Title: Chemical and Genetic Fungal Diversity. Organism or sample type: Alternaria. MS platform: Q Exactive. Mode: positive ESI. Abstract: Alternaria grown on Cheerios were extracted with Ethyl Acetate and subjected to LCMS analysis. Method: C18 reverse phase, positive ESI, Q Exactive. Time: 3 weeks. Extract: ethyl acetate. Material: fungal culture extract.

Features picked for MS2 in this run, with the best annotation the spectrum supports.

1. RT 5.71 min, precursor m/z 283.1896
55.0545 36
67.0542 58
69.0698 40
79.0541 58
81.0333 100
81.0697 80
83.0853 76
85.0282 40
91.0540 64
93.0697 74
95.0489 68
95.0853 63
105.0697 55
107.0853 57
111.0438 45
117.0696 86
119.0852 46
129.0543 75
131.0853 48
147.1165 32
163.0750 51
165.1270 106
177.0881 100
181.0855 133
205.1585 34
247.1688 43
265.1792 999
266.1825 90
Likely formula C16H26O4 ([M+H]+, ion C16H27O4+). Confidence 0.96.
Peaks:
m/z 67.0542 C5H7+
m/z 79.0541 C6H7+
m/z 81.0333 C5H5O+
m/z 81.0697 C6H9+
m/z 83.0853 C6H11+
m/z 85.0282 C4H5O2+ (loss of C12H22O2)
m/z 91.0540 C7H7+ (loss of C9H20O4)
m/z 93.0697 C7H9+ (loss of C9H18O4)
m/z 95.0489 C6H7O+ (loss of C10H20O3)
m/z 95.0853 C7H11+ (loss of C9H16O4)
m/z 105.0697 C8H9+ (loss of C8H18O4)
m/z 107.0853 C8H11+ (loss of C8H16O4)
m/z 111.0438 C6H7O2+ (loss of C10H20O2)
m/z 117.0696 C9H9+ (loss of C7H18O4)
m/z 119.0852 C9H11+ (loss of C7H16O4)
m/z 129.0543 C6H9O3+ (loss of C10H18O)
m/z 131.0853 C10H11+ (loss of C6H16O4)
m/z 165.1270 C11H17O+ (loss of C5H10O3)
m/z 181.0855 C10H13O3+ (loss of C6H14O)
m/z 247.1688 C16H23O2+ (loss of 2 H2O)
m/z 265.1792 C16H25O3+ (loss of H2O)

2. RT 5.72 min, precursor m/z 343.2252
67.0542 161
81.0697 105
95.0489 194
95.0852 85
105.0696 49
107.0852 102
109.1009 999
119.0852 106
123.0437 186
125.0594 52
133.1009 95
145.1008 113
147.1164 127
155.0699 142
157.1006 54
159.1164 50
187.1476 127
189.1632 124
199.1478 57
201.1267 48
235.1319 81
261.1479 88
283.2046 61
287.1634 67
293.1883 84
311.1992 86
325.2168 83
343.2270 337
Composition C22H31O3+; not identified further. Confidence 1.00.
Peaks:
m/z 67.0542 C5H7+
m/z 81.0697 C6H9+
m/z 95.0489 C6H7O+
m/z 95.0852 C7H11+
m/z 105.0696 C8H9+
m/z 107.0852 C8H11+
m/z 109.1009 C8H13+
m/z 119.0852 C9H11+
m/z 123.0437 C7H7O2+
m/z 125.0594 C7H9O2+
m/z 145.1008 C11H13+ (loss of C11H18O3)
m/z 147.1164 C11H15+ (loss of C11H16O3)
m/z 155.0699 C8H11O3+ (loss of C14H20)
m/z 157.1006 C12H13+ (loss of C10H18O3)
m/z 159.1164 C12H15+ (loss of C10H16O3)
m/z 187.1476 C14H19+ (loss of C8H12O3)
m/z 189.1632 C14H21+ (loss of C8H10O3)
m/z 199.1478 C15H19+ (loss of C7H12O3)
m/z 201.1267 C14H17O+ (loss of C8H14O2)
m/z 235.1319 C14H19O3+ (loss of C8H12)
m/z 261.1479 C16H21O3+ (loss of C6H10)
m/z 283.2046 C20H27O+ (loss of C2H4O2)
m/z 287.1634 C18H23O3+ (loss of C4H8)
m/z 311.1992 C21H27O2+ (loss of CH4O)
m/z 343.2270 C22H31O3+ (precursor)

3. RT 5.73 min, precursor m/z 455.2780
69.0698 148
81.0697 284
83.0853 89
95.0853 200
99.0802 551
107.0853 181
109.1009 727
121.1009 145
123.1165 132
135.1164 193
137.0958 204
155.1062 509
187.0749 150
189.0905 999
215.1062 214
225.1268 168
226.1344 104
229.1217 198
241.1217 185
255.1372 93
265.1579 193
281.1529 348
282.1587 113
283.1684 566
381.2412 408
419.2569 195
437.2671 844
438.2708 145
Composition C28H39O5+; not identified further. Confidence 0.96.
Peaks:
m/z 69.0698 C5H9+
m/z 81.0697 C6H9+
m/z 83.0853 C6H11+
m/z 95.0853 C7H11+
m/z 99.0802 C6H11O+
m/z 107.0853 C8H11+
m/z 109.1009 C8H13+
m/z 123.1165 C9H15+
m/z 135.1164 C10H15+
m/z 137.0958 C9H13O+
m/z 155.1062 C9H15O2+
m/z 187.0749 C12H11O2+
m/z 189.0905 C12H13O2+
m/z 215.1062 C14H15O2+
m/z 225.1268 C16H17O+
m/z 226.1344 C16H18O+•
m/z 229.1217 C15H17O2+
m/z 241.1217 C16H17O2+
m/z 255.1372 C17H19O2+
m/z 265.1579 C19H21O+ (loss of C9H18O4)
m/z 281.1529 C19H21O2+ (loss of C9H18O3)
m/z 283.1684 C19H23O2+ (loss of C9H16O3)
m/z 381.2412 C25H33O3+ (loss of C3H6O2)
m/z 419.2569 C28H35O3+ (loss of 2 H2O)
m/z 437.2671 C28H37O4+ (loss of H2O)

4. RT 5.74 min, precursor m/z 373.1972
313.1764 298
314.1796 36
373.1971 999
Likely formula C20H30O5 ([M+Na]+, ion C20H30NaO5+). Confidence 0.99.
Candidates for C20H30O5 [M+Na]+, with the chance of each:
CCC=CCC1C(=O)C=CC1(CCCCCCCC(=O)O)OC(C)=O: 9%
CCC=CCC1=C(CCCCC(CCC(=O)O)OC(C)=O)CCC1=O: 5%
not listed: 86%
Peaks:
m/z 313.1764 C18H26NaO3+ (loss of C2H4O2)
m/z 373.1971 C20H30NaO5+ (precursor)

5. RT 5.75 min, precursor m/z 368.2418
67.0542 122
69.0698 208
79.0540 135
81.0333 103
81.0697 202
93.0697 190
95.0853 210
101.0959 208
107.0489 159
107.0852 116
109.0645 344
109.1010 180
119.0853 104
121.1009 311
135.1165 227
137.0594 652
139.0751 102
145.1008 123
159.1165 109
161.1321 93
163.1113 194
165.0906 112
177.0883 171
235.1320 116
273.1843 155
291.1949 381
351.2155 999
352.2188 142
Composition C20H34NO5+; not identified further. Confidence 0.99.
Peaks:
m/z 67.0542 C5H7+
m/z 69.0698 C5H9+
m/z 79.0540 C6H7+
m/z 81.0333 C5H5O+
m/z 81.0697 C6H9+
m/z 93.0697 C7H9+
m/z 95.0853 C7H11+
m/z 101.0959 C6H13O+
m/z 107.0489 C7H7O+
m/z 107.0852 C8H11+
m/z 109.0645 C7H9O+
m/z 109.1010 C8H13+
m/z 119.0853 C9H11+
m/z 135.1165 C10H15+
m/z 137.0594 C8H9O2+
m/z 139.0751 C8H11O2+
m/z 145.1008 C11H13+
m/z 159.1165 C12H15+
m/z 161.1321 C12H17+
m/z 163.1113 C11H15O+
m/z 165.0906 C10H13O2+
m/z 235.1320 C14H19O3+ (loss of C6H15NO2)
m/z 273.1843 C18H25O2+ (loss of C2H9NO3)
m/z 291.1949 C18H27O3+ (loss of C2H7NO2)
m/z 351.2155 C20H31O5+ (loss of NH3)

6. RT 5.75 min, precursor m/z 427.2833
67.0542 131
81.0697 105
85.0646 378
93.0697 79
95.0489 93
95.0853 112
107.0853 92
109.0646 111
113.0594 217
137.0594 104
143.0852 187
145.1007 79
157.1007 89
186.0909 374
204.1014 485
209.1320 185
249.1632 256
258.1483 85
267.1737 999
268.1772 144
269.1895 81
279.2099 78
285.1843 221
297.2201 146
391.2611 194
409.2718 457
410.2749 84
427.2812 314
Composition C27H39O4+; not identified further. Confidence 0.99.
Peaks:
m/z 67.0542 C5H7+
m/z 81.0697 C6H9+
m/z 85.0646 C5H9O+
m/z 93.0697 C7H9+
m/z 95.0489 C6H7O+
m/z 95.0853 C7H11+
m/z 107.0853 C8H11+
m/z 109.0646 C7H9O+
m/z 113.0594 C6H9O2+
m/z 137.0594 C8H9O2+
m/z 143.0852 C11H11+
m/z 145.1007 C11H13+
m/z 157.1007 C12H13+
m/z 209.1320 C16H17+
m/z 249.1632 C19H21+ (loss of C8H18O4)
m/z 267.1737 C19H23O+ (loss of C8H16O3)
m/z 269.1895 C19H25O+ (loss of C8H14O3)
m/z 279.2099 C21H27+ (loss of C6H12O4)
m/z 285.1843 C19H25O2+ (loss of C8H14O2)
m/z 297.2201 C21H29O+ (loss of C6H10O3)
m/z 391.2611 C27H35O2+ (loss of 2 H2O)
m/z 409.2718 C27H37O3+ (loss of H2O)
m/z 427.2812 C27H39O4+ (precursor)

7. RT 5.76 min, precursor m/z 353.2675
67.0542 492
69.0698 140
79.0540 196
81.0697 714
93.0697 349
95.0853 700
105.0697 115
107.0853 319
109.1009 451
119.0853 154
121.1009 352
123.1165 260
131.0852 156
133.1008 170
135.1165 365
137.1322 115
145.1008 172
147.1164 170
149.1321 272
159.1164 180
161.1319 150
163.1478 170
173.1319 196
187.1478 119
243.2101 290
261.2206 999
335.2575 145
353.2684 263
Lipid MG 18:3 (C21H36O4, [M+H]+); chains and positions are not fixed. Confidence 0.93.
Peaks:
m/z 67.0542 C5H7+
m/z 69.0698 C5H9+
m/z 79.0540 C6H7+
m/z 81.0697 C6H9+
m/z 93.0697 C7H9+
m/z 95.0853 C7H11+
m/z 105.0697 C8H9+
m/z 107.0853 C8H11+
m/z 109.1009 C8H13+
m/z 119.0853 C9H11+
m/z 123.1165 C9H15+
m/z 131.0852 C10H11+
m/z 135.1165 C10H15+
m/z 137.1322 C10H17+
m/z 145.1008 C11H13+
m/z 147.1164 C11H15+
m/z 149.1321 C11H17+
m/z 159.1164 C12H15+ (loss of C9H22O4)
m/z 161.1319 C12H17+ (loss of C9H20O4)
m/z 163.1478 C12H19+ (loss of C9H18O4)
m/z 173.1319 C13H17+ (loss of C8H20O4)
m/z 187.1478 C14H19+ (loss of C7H18O4)
m/z 243.2101 C18H27+ (loss of C3H10O4)
m/z 261.2206 C18H29O+ (loss of C3H8O3)
m/z 335.2575 C21H35O3+ (loss of H2O)
m/z 353.2684 C21H37O4+ (precursor)

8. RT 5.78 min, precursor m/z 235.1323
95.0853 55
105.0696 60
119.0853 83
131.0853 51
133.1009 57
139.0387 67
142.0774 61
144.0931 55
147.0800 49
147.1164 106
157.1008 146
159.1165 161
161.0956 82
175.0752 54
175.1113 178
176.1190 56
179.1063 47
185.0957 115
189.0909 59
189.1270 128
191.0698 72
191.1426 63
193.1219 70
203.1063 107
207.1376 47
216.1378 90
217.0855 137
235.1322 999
Composition C14H19O3+; not identified further. Confidence 1.00.
Peaks:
m/z 95.0853 C7H11+ (loss of C7H8O3)
m/z 105.0696 C8H9+ (loss of C6H10O3)
m/z 119.0853 C9H11+ (loss of C5H8O3)
m/z 131.0853 C10H11+ (loss of C4H8O3)
m/z 139.0387 C7H7O3+ (loss of C7H12)
m/z 142.0774 C11H10+•
m/z 144.0931 C11H12+•
m/z 147.0800 C10H11O+ (loss of C4H8O2)
m/z 147.1164 C11H15+ (loss of C3H4O3)
m/z 157.1008 C12H13+ (loss of C2H6O3)
m/z 159.1165 C12H15+ (loss of C2H4O3)
m/z 161.0956 C11H13O+ (loss of C3H6O2)
m/z 175.0752 C11H11O2+ (loss of C3H8O)
m/z 175.1113 C12H15O+ (loss of C2H4O2)
m/z 176.1190 C12H16O+•
m/z 179.1063 C11H15O2+ (loss of C3H4O)
m/z 185.0957 C13H13O+ (loss of CH6O2)
m/z 189.0909 C12H13O2+ (loss of C2H6O)
m/z 189.1270 C13H17O+ (loss of CH2O2)
m/z 191.0698 C11H11O3+ (loss of C3H8)
m/z 191.1426 C13H19O+ (loss of CO2)
m/z 193.1219 C12H17O2+ (loss of C2H2O)
m/z 203.1063 C13H15O2+ (loss of CH4O)
m/z 207.1376 C13H19O2+ (loss of CO)
m/z 235.1322 C14H19O3+ (precursor)

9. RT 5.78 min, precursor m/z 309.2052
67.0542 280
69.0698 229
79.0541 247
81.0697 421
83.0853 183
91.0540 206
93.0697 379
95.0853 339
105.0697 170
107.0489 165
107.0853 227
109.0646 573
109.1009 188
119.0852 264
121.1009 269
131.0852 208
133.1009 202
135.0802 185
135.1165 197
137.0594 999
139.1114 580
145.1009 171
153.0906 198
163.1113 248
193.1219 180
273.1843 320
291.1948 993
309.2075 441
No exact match. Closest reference: FA 18:2;O3 ([M+H-2H2O]+ 293.2111), shifted by +15.9949 (+O). 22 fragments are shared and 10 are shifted. That gives C18H29O4+. The scaffold is a hypothesis.
Peaks:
m/z 67.0542 C5H7+
m/z 69.0698 C5H9+
m/z 79.0541 C6H7+
m/z 81.0697 C6H9+
m/z 83.0853 C6H11+
m/z 91.0540 C7H7+
m/z 93.0697 C7H9+
m/z 95.0853 C7H11+
m/z 105.0697 C8H9+
m/z 107.0489 C7H7O+
m/z 107.0853 C8H11+
m/z 109.0646 C7H9O+
m/z 109.1009 C8H13+
m/z 119.0852 C9H11+ (loss of C9H18O4)
m/z 131.0852 C10H11+ (loss of C8H18O4)
m/z 135.0802 C9H11O+ (loss of C9H18O3)
m/z 135.1165 C10H15+ (loss of C8H14O4)
m/z 137.0594 C8H9O2+ (loss of C10H20O2)
m/z 139.1114 C9H15O+ (loss of C9H14O3)
m/z 145.1009 C11H13+ (loss of C7H16O4)
m/z 153.0906 C9H13O2+ (loss of C9H16O2)
m/z 163.1113 C11H15O+ (loss of C7H14O3)
m/z 273.1843 C18H25O2+ (loss of 2 H2O)
m/z 291.1948 C18H27O3+ (loss of H2O)
m/z 309.2075 C18H29O4+ (precursor)

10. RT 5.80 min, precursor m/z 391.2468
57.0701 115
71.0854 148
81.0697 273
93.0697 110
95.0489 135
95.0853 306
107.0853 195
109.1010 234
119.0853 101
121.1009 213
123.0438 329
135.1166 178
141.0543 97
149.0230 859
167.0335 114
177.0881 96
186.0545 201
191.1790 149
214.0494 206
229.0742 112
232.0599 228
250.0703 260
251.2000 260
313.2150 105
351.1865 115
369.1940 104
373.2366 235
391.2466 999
Likely formula C23H34O5 ([M+H]+, ion C23H35O5+). Confidence 0.91.
Peaks:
m/z 57.0701 C4H9+
m/z 71.0854 C5H11+
m/z 81.0697 C6H9+
m/z 93.0697 C7H9+
m/z 95.0489 C6H7O+
m/z 95.0853 C7H11+
m/z 107.0853 C8H11+
m/z 109.1010 C8H13+
m/z 119.0853 C9H11+
m/z 123.0438 C7H7O2+
m/z 135.1166 C10H15+
m/z 141.0543 C7H9O3+
m/z 149.0230 C8H5O3+
m/z 167.0335 C8H7O4+
m/z 191.1790 C14H23+
m/z 251.2000 C16H27O2+ (loss of C7H8O3)
m/z 313.2150 C21H29O2+ (loss of C2H6O3)
m/z 373.2366 C23H33O4+ (loss of H2O)
m/z 391.2466 C23H35O5+ (precursor)

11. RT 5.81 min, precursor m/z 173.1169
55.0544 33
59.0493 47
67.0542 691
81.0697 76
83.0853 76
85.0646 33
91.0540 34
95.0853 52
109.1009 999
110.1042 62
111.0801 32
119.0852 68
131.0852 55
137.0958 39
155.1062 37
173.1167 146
Composition C9H17O3+; not identified further. Confidence 1.00.
Peaks:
m/z 59.0493 C3H7O+ (loss of C6H10O2)
m/z 67.0542 C5H7+ (loss of C4H10O3)
m/z 81.0697 C6H9+ (loss of C3H8O3)
m/z 83.0853 C6H11+ (loss of C3H6O3)
m/z 95.0853 C7H11+ (loss of C2H6O3)
m/z 109.1009 C8H13+ (loss of CH2O2 + H2O)
m/z 119.0852 C9H11+ (loss of 3 H2O)
m/z 173.1167 C9H17O3+ (precursor)

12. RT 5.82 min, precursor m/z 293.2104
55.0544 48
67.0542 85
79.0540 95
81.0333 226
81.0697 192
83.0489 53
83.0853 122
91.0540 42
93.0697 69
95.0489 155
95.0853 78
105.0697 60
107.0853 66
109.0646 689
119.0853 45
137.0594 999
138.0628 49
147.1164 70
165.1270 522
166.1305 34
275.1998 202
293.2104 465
Composition C18H29O3+; not identified further. Confidence 0.99.
Peaks:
m/z 55.0544 C4H7+
m/z 67.0542 C5H7+
m/z 79.0540 C6H7+
m/z 81.0333 C5H5O+
m/z 81.0697 C6H9+
m/z 83.0489 C5H7O+
m/z 83.0853 C6H11+
m/z 91.0540 C7H7+
m/z 93.0697 C7H9+
m/z 95.0489 C6H7O+ (loss of C12H22O2)
m/z 95.0853 C7H11+ (loss of C11H18O3)
m/z 105.0697 C8H9+ (loss of C10H20O3)
m/z 107.0853 C8H11+ (loss of C10H18O3)
m/z 109.0646 C7H9O+ (loss of C11H20O2)
m/z 119.0853 C9H11+ (loss of C9H18O3)
m/z 137.0594 C8H9O2+ (loss of C10H20O)
m/z 147.1164 C11H15+ (loss of C7H14O3)
m/z 165.1270 C11H17O+ (loss of C7H12O2)
m/z 275.1998 C18H27O2+ (loss of H2O)
m/z 293.2104 C18H29O3+ (precursor)

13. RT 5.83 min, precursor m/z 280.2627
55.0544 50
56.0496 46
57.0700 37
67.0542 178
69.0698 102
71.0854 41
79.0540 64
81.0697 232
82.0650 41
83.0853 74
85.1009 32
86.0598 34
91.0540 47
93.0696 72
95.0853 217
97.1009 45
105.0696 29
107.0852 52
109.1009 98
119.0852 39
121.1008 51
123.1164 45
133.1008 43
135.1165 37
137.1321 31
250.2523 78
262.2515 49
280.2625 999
Composition C18H34NO+; not identified further. Confidence 0.99.
Peaks:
m/z 55.0544 C4H7+
m/z 56.0496 C3H6N+
m/z 57.0700 C4H9+
m/z 67.0542 C5H7+
m/z 69.0698 C5H9+
m/z 71.0854 C5H11+
m/z 79.0540 C6H7+
m/z 81.0697 C6H9+ (loss of C12H25NO)
m/z 82.0650 C5H8N+ (loss of C13H26O)
m/z 83.0853 C6H11+ (loss of C12H23NO)
m/z 85.1009 C6H13+ (loss of C12H21NO)
m/z 86.0598 C4H8NO+ (loss of C14H26)
m/z 91.0540 C7H7+ (loss of C11H27NO)
m/z 93.0696 C7H9+ (loss of C11H25NO)
m/z 95.0853 C7H11+ (loss of C11H23NO)
m/z 97.1009 C7H13+ (loss of C11H21NO)
m/z 105.0696 C8H9+ (loss of C10H25NO)
m/z 107.0852 C8H11+ (loss of C10H23NO)
m/z 109.1009 C8H13+ (loss of C10H21NO)
m/z 119.0852 C9H11+ (loss of C9H23NO)
m/z 123.1164 C9H15+ (loss of C9H19NO)
m/z 135.1165 C10H15+ (loss of C8H19NO)
m/z 137.1321 C10H17+ (loss of C8H17NO)
m/z 250.2523 C17H32N+ (loss of CH2O)
m/z 262.2515 C18H32N+ (loss of H2O)
m/z 280.2625 C18H34NO+ (precursor)

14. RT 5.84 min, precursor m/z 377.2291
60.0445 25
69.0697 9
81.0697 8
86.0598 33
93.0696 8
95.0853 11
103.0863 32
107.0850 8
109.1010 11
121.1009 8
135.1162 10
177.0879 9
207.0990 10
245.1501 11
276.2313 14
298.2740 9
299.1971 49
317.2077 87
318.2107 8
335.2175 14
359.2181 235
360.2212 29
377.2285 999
Likely formula C20H34O5 ([M+Na]+, ion C20H34NaO5+). Confidence 0.96.
Peaks:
m/z 95.0853 C7H11+
m/z 109.1010 C8H13+
m/z 135.1162 C10H15+
m/z 207.0990 C10H16NaO3+ (loss of C10H18O2)
m/z 245.1501 C14H22NaO2+ (loss of C6H12O3)
m/z 299.1971 C18H28NaO2+ (loss of C2H6O3)
m/z 317.2077 C18H30NaO3+ (loss of C2H4O2)
m/z 335.2175 C18H32NaO4+ (loss of C2H2O)
m/z 359.2181 C20H32NaO4+ (loss of H2O)
m/z 377.2285 C20H34NaO5+ (precursor)

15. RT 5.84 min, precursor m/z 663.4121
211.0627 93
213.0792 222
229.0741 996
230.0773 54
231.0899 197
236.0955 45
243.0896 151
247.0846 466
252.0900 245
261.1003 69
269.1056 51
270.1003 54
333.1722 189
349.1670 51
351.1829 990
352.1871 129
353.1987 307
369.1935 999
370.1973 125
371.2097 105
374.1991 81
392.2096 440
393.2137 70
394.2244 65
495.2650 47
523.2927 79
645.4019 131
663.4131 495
No confident match or formula.

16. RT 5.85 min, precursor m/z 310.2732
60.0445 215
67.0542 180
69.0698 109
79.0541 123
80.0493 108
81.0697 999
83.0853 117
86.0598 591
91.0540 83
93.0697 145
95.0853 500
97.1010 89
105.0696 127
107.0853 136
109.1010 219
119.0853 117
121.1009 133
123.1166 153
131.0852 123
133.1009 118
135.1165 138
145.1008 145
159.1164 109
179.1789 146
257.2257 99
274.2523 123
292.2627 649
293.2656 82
Composition C19H36NO2+; not identified further. Confidence 1.00.
Peaks:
m/z 60.0445 C2H6NO+
m/z 67.0542 C5H7+
m/z 69.0698 C5H9+
m/z 79.0541 C6H7+
m/z 80.0493 C5H6N+
m/z 81.0697 C6H9+
m/z 83.0853 C6H11+
m/z 86.0598 C4H8NO+
m/z 91.0540 C7H7+
m/z 93.0697 C7H9+
m/z 95.0853 C7H11+
m/z 97.1010 C7H13+
m/z 105.0696 C8H9+
m/z 107.0853 C8H11+
m/z 109.1010 C8H13+
m/z 119.0853 C9H11+ (loss of C10H25NO2)
m/z 123.1166 C9H15+ (loss of C10H21NO2)
m/z 131.0852 C10H11+ (loss of C9H25NO2)
m/z 135.1165 C10H15+ (loss of C9H21NO2)
m/z 145.1008 C11H13+ (loss of C8H23NO2)
m/z 159.1164 C12H15+ (loss of C7H21NO2)
m/z 179.1789 C13H23+ (loss of C6H13NO2)
m/z 257.2257 C19H29+ (loss of 2 H2O + NH3)
m/z 274.2523 C19H32N+ (loss of 2 H2O)
m/z 292.2627 C19H34NO+ (loss of H2O)

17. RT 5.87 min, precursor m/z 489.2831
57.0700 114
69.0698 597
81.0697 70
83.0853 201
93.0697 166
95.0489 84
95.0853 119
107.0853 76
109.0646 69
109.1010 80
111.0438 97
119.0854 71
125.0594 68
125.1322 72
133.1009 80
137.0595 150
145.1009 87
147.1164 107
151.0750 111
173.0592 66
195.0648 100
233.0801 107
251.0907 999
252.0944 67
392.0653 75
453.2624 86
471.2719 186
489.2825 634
Best ion formula, uncertain: C28H41O7+. Confidence 0.56.
Peaks:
m/z 57.0700 C4H9+
m/z 69.0698 C5H9+
m/z 81.0697 C6H9+
m/z 83.0853 C6H11+
m/z 93.0697 C7H9+
m/z 95.0489 C6H7O+
m/z 95.0853 C7H11+
m/z 107.0853 C8H11+
m/z 109.0646 C7H9O+
m/z 109.1010 C8H13+
m/z 111.0438 C6H7O2+
m/z 119.0854 C9H11+
m/z 125.0594 C7H9O2+
m/z 125.1322 C9H17+
m/z 137.0595 C8H9O2+
m/z 145.1009 C11H13+
m/z 147.1164 C11H15+
m/z 151.0750 C9H11O2+
m/z 173.0592 C11H9O2+
m/z 195.0648 C10H11O4+
m/z 233.0801 C13H13O4+
m/z 251.0907 C13H15O5+
m/z 453.2624 C28H37O5+ (loss of 2 H2O)
m/z 471.2719 C28H39O6+ (loss of H2O)
m/z 489.2825 C28H41O7+ (precursor)

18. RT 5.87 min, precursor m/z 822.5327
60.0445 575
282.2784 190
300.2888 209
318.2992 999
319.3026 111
No confident match or formula.

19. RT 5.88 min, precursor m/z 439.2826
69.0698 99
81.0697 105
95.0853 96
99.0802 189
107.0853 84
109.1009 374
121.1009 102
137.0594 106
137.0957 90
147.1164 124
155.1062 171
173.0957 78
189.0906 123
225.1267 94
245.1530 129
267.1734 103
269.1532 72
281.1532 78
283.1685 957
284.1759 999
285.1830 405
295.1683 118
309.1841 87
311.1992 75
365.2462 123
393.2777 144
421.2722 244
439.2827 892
Composition C28H39O4+; not identified further. Confidence 0.99.
Peaks:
m/z 69.0698 C5H9+
m/z 81.0697 C6H9+
m/z 95.0853 C7H11+
m/z 99.0802 C6H11O+
m/z 107.0853 C8H11+
m/z 109.1009 C8H13+
m/z 137.0594 C8H9O2+
m/z 137.0957 C9H13O+
m/z 147.1164 C11H15+
m/z 155.1062 C9H15O2+
m/z 173.0957 C12H13O+
m/z 189.0906 C12H13O2+
m/z 225.1267 C16H17O+
m/z 245.1530 C16H21O2+ (loss of C12H18O2)
m/z 267.1734 C19H23O+ (loss of C9H16O3)
m/z 269.1532 C18H21O2+ (loss of C10H18O2)
m/z 281.1532 C19H21O2+ (loss of C9H18O2)
m/z 283.1685 C19H23O2+ (loss of C9H16O2)
m/z 284.1759 C19H24O2+•
m/z 295.1683 C20H23O2+ (loss of C8H16O2)
m/z 309.1841 C21H25O2+ (loss of C7H14O2)
m/z 311.1992 C21H27O2+ (loss of C7H12O2)
m/z 365.2462 C25H33O2+ (loss of C3H6O2)
m/z 393.2777 C27H37O2+ (loss of CH2O2)
m/z 421.2722 C28H37O3+ (loss of H2O)
m/z 439.2827 C28H39O4+ (precursor)

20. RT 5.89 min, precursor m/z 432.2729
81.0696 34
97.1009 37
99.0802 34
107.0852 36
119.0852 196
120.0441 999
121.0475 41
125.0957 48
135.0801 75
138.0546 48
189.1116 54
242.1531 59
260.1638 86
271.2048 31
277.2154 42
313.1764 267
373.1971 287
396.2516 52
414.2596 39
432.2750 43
Composition C25H38NO5+; not identified further. Confidence 0.98.
Peaks:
m/z 119.0852 C9H11+
m/z 120.0441 C7H6NO+
m/z 125.0957 C8H13O+
m/z 135.0801 C9H11O+
m/z 138.0546 C7H8NO2+
m/z 189.1116 C9H17O4+
m/z 242.1531 C16H20NO+ (loss of C9H18O4)
m/z 260.1638 C16H22NO2+ (loss of C9H16O3)
m/z 277.2154 C18H29O2+ (loss of C7H9NO3)
m/z 396.2516 C25H34NO3+ (loss of 2 H2O)
m/z 432.2750 C25H38NO5+ (precursor)

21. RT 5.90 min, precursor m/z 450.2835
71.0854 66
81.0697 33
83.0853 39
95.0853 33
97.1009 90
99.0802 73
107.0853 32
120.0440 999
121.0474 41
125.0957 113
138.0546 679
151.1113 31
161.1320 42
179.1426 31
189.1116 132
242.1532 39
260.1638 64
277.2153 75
Likely formula C25H39NO6 ([M+H]+, ion C25H40NO6+). Confidence 0.95.
Peaks:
m/z 71.0854 C5H11+
m/z 97.1009 C7H13+
m/z 99.0802 C6H11O+
m/z 120.0440 C7H6NO+
m/z 125.0957 C8H13O+
m/z 138.0546 C7H8NO2+
m/z 161.1320 C12H17+
m/z 189.1116 C9H17O4+
m/z 260.1638 C16H22NO2+ (loss of C9H18O4)
m/z 277.2153 C18H29O2+ (loss of C7H11NO4)

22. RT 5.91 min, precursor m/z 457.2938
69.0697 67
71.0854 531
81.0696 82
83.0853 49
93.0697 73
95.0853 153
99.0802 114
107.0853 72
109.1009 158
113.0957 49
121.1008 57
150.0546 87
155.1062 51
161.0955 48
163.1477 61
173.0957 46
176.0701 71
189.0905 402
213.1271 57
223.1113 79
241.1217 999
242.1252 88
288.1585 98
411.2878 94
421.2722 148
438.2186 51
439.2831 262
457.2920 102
Composition C28H41O5+; not identified further. Confidence 0.99.
Peaks:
m/z 69.0697 C5H9+
m/z 71.0854 C5H11+
m/z 81.0696 C6H9+
m/z 83.0853 C6H11+
m/z 93.0697 C7H9+
m/z 95.0853 C7H11+
m/z 99.0802 C6H11O+
m/z 107.0853 C8H11+
m/z 109.1009 C8H13+
m/z 113.0957 C7H13O+
m/z 155.1062 C9H15O2+
m/z 161.0955 C11H13O+
m/z 163.1477 C12H19+
m/z 173.0957 C12H13O+
m/z 189.0905 C12H13O2+
m/z 213.1271 C15H17O+
m/z 223.1113 C16H15O+
m/z 241.1217 C16H17O2+
m/z 411.2878 C27H39O3+ (loss of CH2O2)
m/z 421.2722 C28H37O3+ (loss of 2 H2O)
m/z 439.2831 C28H39O4+ (loss of H2O)
m/z 457.2920 C28H41O5+ (precursor)
